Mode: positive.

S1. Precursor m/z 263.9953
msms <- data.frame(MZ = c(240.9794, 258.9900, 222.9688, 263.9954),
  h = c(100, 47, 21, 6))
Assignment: No confident match or formula. RT 162 s.

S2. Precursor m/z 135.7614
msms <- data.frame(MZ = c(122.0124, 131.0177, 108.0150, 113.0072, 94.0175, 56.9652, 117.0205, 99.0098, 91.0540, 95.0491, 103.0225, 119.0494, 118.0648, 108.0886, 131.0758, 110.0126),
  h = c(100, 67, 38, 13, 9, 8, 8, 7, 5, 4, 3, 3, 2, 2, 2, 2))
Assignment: No annotation. RT 168 s.

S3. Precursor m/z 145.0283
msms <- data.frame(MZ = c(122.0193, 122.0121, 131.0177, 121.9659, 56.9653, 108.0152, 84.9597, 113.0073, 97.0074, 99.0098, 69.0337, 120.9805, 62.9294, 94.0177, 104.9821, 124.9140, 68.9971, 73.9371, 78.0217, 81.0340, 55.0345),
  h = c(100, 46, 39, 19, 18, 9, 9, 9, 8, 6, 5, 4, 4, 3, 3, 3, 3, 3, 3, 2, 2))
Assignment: Not annotated. RT 169 s.

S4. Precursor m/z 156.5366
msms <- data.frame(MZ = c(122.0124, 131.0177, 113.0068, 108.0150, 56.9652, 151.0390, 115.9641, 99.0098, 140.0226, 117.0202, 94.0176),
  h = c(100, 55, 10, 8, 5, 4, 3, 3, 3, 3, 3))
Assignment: Unassigned. RT 175 s.

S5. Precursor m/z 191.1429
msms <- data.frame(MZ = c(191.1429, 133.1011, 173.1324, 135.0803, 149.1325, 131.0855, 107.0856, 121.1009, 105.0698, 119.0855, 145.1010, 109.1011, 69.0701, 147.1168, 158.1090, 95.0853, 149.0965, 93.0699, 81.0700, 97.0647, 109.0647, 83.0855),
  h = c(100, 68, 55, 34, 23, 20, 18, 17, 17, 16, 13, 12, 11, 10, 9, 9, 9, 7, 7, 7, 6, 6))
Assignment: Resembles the [M+H-2H2O]+ spectrum of Dihydrojasmonic Acid (CCCCCC1C(=O)CCC1CC(=O)O, m/z 177.1274); the precursor differs by +CH2. That gives C13H19O+. Likely change: one more CH2 (methylated form or homolog). The link is tentative. RT 181 s.
Fragment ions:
- 191.1429 = C13H19O+ (precursor)
- 173.1324 = C13H17+
- 158.1090 = C12H14+•
- 149.1325 = C11H17+
- 149.0965 = C10H13O+
- 147.1168 = C11H15+
- 145.1010 = C11H13+
- 135.0803 = C9H11O+
- 133.1011 = C10H13+
- 131.0855 = C10H11+
- 121.1009 = C9H13+
- 119.0855 = C9H11+
- 109.1011 = C8H13+
- 109.0647 = C7H9O+
- 107.0856 = C8H11+
- 105.0698 = C8H9+
- 97.0647 = C6H9O+
- 95.0853 = C7H11+
- 93.0699 = C7H9+
- 83.0855 = C6H11+
- 81.0700 = C6H9+
- 69.0701 = C5H9+

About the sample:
Source given for the study: environmental samples
Instrument: Q Exactive
Method: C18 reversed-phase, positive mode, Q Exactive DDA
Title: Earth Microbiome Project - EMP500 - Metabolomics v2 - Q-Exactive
